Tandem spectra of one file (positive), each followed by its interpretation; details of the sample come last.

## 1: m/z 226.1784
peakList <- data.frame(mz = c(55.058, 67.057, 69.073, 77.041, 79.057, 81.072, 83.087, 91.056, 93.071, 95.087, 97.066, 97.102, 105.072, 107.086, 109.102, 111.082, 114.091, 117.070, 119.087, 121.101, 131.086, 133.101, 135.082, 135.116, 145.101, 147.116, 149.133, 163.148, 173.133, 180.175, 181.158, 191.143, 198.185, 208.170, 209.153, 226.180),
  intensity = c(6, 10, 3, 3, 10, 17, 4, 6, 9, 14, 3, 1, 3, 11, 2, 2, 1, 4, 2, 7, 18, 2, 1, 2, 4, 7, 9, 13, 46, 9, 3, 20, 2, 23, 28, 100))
Assigned ions: 209.153 C13H21O2+, 208.170 C13H22NO+, 191.143 C13H19O+, 173.133 C13H17+. Ion formula C13H24NO2+; adduct and structure open. It comes off at 3.0 min.

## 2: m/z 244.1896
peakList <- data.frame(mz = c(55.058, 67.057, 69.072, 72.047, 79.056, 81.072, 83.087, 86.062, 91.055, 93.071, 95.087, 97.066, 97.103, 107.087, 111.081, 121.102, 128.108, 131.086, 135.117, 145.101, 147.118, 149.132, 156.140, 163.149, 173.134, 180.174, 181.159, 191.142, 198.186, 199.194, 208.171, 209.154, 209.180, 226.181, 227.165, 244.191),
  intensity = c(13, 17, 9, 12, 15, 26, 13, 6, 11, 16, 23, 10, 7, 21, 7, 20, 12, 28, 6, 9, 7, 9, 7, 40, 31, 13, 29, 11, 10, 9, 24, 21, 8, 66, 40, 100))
Ion formula C13H26NO3+; adduct and structure open. It comes off at 3.0 min.

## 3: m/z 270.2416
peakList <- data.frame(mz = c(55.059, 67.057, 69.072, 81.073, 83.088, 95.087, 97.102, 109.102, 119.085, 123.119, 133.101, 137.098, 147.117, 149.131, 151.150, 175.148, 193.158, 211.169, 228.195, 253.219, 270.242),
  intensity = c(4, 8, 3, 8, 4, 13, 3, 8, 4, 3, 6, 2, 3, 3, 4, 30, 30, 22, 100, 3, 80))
Main product ions: 228.195 C13H26NO2+, 175.148 C13H19+. Ion formula C16H32NO2+; adduct and structure open. It comes off at 3.0 min.

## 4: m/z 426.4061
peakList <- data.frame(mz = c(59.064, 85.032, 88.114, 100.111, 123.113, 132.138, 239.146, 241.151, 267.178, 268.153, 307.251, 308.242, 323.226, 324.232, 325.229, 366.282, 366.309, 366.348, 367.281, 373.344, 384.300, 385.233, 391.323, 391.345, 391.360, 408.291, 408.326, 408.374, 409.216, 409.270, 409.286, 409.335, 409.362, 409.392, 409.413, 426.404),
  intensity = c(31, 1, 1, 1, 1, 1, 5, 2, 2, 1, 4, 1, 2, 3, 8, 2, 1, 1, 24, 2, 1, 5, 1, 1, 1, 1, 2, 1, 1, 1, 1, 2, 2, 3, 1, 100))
Unassigned. It comes off at 3.1 min.

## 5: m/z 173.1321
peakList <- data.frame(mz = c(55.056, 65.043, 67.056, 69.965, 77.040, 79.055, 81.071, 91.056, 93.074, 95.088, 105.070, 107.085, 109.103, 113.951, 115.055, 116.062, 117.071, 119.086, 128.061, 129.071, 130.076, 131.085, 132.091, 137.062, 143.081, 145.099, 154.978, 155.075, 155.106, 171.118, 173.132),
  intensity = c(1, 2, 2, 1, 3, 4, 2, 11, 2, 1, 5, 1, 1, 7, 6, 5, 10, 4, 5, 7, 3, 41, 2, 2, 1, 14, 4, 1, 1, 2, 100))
Ion formula C13H17+; adduct and structure open. Possibly formed in the source. It comes off at 3.2 min.

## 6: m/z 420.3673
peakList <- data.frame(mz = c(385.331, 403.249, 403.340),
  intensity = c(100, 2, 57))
C23H50NO5+; most likely C23H46O5 as [M+NH4]+. No structure assigned. It comes off at 3.4 min.
Chance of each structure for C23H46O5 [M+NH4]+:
  0.07 [3-hydroxy-2,2-bis(hydroxymethyl)propyl] octadecanoate, CCCCCCCCCCCCCCCCCC(=O)OCC(CO)(CO)CO
  0.05 CC(C)CCCCCCCCCCCCCCC(=O)OCC(CO)(CO)CO
  0.88 not listed

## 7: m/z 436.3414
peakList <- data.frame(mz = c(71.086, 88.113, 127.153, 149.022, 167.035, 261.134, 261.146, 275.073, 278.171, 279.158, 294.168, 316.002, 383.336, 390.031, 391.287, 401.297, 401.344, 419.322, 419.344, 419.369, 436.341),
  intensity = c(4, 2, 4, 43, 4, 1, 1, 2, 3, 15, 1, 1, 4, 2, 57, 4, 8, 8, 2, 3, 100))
C26H46NO4+; most likely C26H42O4 as [M+NH4]+. No structure assigned. Class: Benzene and substituted derivatives. It comes off at 3.4 min.

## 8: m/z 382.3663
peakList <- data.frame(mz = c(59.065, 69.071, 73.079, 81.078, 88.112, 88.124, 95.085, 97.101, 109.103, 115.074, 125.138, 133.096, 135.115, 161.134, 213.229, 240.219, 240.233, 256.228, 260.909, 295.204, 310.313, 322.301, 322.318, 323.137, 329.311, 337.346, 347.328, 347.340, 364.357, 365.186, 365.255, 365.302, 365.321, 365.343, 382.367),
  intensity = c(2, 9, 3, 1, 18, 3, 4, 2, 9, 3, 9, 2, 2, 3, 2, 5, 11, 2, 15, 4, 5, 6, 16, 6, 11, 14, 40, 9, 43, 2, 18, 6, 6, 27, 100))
Ion formula C24H48NO2+; adduct and structure open. It comes off at 3.5 min.

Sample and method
Organism or sample type: Homo sapiens
Material: cultured cells
Genotype: scrambled shRNA control
Strain: GSC 8-11
Study: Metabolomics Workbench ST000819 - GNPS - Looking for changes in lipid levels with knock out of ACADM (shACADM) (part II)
Tags: Metabolomics Workbench, ST000819, MS analysis
